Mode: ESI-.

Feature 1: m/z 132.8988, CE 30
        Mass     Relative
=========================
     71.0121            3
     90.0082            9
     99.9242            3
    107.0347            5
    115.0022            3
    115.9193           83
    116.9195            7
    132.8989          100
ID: No confident match or formula. Eluted at 13.8 min.

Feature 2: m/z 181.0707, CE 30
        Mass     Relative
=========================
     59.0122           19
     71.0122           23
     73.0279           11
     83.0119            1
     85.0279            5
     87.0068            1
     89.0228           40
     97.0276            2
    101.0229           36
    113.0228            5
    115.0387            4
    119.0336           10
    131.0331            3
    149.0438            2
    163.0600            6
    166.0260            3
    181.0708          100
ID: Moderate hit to Mannitol, OCC(O)C(O)C(O)C(O)CO; C6H14O6 as [M-H]-. The formula is firmer than the structure. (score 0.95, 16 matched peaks). Eluted at 13.7 min.
Peak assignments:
  m/z 59.0122 C2H3O2-
  m/z 71.0122 C3H3O2-
  m/z 73.0279 C3H5O2-
  m/z 83.0119 C4H3O2- (loss of C2H10O4)
  m/z 85.0279 C4H5O2- (loss of C2H8O4)
  m/z 87.0068 C3H3O3- (loss of C3H10O3)
  m/z 89.0228 C3H5O3- (loss of C3H8O3)
  m/z 97.0276 C5H5O2- (loss of CH8O4)
  m/z 101.0229 C4H5O3- (loss of C2H8O3)
  m/z 113.0228 C5H5O3- (loss of CH8O3)
  m/z 115.0387 C5H7O3- (loss of CH6O3)
  m/z 119.0336 C4H7O4- (loss of C2H6O2)
  m/z 131.0331 C5H7O4- (loss of CH6O2)
  m/z 149.0438 C5H9O5- (loss of CH4O)
  m/z 163.0600 C6H11O5- (loss of H2O)
  m/z 181.0708 C6H13O6- (precursor)

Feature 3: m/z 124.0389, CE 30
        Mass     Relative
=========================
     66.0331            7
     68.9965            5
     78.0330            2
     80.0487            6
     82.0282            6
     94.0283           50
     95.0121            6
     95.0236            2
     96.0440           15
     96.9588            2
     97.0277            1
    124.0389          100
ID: C6H6NO2-; most likely C6H7NO2 as [M-H]-. No structure assigned. Eluted at 13.8 min.
Peak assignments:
  m/z 66.0331 C4H4N- (loss of C2H2O2)
  m/z 68.9965 C3HO2- (loss of C3H5N)
  m/z 80.0487 C5H6N- (loss of CO2)
  m/z 82.0282 C4H4NO- (loss of C2H2O)
  m/z 94.0283 C5H4NO- (loss of CH2O)
  m/z 95.0121 C5H3O2- (loss of CH3N)
  m/z 96.0440 C5H6NO- (loss of CO)
  m/z 124.0389 C6H6NO2- (precursor)

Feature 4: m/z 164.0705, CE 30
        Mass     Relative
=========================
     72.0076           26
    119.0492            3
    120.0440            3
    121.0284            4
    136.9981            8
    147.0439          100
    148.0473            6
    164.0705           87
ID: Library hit: Phenylalanine; C9H11NO2; [M-H]-; NC(Cc1ccccc1)C(=O)O. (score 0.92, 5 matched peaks). Eluted at 13.8 min.
Peak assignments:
  m/z 72.0076 C2H2NO2- (loss of C7H8)
  m/z 119.0492 C8H7O- (loss of CH3NO)
  m/z 121.0284 C7H5O2- (loss of C2H5N)
  m/z 147.0439 C9H7O2- (loss of NH3)
  m/z 164.0705 C9H10NO2- (precursor)

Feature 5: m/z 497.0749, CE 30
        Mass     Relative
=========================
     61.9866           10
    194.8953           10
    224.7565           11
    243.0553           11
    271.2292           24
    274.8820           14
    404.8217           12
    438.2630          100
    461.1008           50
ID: Unknown. Eluted at 13.8 min.

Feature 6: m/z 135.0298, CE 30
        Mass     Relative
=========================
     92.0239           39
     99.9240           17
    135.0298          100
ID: Ion formula C5H3N4O-; adduct and structure open. Eluted at 13.8 min.
Peak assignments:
  m/z 92.0239 C4H2N3- (loss of HNCO)
  m/z 135.0298 C5H3N4O- (precursor)

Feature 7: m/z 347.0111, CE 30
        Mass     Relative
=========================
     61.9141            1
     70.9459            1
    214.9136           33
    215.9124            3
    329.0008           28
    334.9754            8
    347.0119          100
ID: Not annotated. Eluted at 13.7 min.

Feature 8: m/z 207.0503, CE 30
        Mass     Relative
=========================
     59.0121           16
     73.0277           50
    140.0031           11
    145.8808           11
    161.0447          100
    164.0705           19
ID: Ion formula C7H11O7-; adduct and structure open. Eluted at 14.0 min.
Peak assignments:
  m/z 59.0121 C2H3O2-
  m/z 73.0277 C3H5O2-
  m/z 161.0447 C6H9O5- (loss of CH2O2)

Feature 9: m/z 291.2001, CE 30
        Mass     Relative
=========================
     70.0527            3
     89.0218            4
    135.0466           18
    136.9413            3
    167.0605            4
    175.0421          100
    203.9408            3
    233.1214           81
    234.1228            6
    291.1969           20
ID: No confident match or formula. Eluted at 13.7 min.

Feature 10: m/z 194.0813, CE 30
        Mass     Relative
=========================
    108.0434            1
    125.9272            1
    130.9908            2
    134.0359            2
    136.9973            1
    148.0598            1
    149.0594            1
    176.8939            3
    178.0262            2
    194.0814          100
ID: Not annotated. Eluted at 13.6 min.

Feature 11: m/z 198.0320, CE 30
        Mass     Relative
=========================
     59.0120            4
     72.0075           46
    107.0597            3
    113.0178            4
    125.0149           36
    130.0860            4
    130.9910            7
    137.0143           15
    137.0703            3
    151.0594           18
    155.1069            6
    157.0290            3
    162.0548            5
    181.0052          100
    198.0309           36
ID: Ion formula C9H9ClNO2-; adduct and structure open. Eluted at 13.9 min.
Peak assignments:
  m/z 59.0120 C2H3O2-
  m/z 72.0075 C2H2NO2-
  m/z 125.0149 C7H6Cl- (loss of C2H3NO2)
  m/z 137.0143 C8H6Cl- (loss of CH3NO2)
  m/z 162.0548 C9H8NO2- (loss of HCl)
  m/z 181.0052 C9H6ClO2- (loss of NH3)
  m/z 198.0309 C9H9ClNO2- (precursor)

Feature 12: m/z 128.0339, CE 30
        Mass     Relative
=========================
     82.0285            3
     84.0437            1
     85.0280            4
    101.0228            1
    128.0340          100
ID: Ion formula C5H6NO3-; adduct and structure open. Eluted at 13.6 min.
Peak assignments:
  m/z 82.0285 C4H4NO- (loss of CH2O2)
  m/z 84.0437 C4H6NO- (loss of CO2)
  m/z 85.0280 C4H5O2- (loss of HNCO)
  m/z 101.0228 C4H5O3- (loss of HCN)
  m/z 128.0340 C5H6NO3- (precursor)

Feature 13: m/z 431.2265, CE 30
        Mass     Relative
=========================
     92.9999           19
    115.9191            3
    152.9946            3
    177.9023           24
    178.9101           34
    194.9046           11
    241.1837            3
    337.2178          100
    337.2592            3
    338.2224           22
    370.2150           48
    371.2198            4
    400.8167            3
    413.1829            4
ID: Not annotated. Eluted at 13.8 min.

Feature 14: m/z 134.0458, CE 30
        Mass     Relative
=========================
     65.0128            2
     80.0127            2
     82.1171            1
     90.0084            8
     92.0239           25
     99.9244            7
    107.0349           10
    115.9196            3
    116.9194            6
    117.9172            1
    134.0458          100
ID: Ion formula C5H4N5-; adduct and structure open. Eluted at 13.9 min.
Peak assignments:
  m/z 65.0128 C3HN2- (loss of C2H3N3)
  m/z 90.0084 C4N3- (loss of CH4N2)
  m/z 92.0239 C4H2N3- (loss of CH2N2)
  m/z 107.0349 C4H3N4- (loss of HCN)
  m/z 134.0458 C5H4N5- (precursor)

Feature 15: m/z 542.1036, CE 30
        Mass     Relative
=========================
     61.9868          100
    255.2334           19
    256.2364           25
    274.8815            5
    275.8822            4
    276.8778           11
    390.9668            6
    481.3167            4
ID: Not annotated. Eluted at 13.8 min.

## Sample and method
Sample origin: Mus musculus
Acquired on: Thermo Q Exactive Orbitrap
Run details: strain: C57BL/6; material: kidney; treatment: unilateral ischemia-reperfusion (UIR); time: day 21 after surgery; method: negative mode; fg-4592(10 mg/kg): 10
Project: The metabolomic resetting effect of FG4592 in AKI to CKD transition-day 21
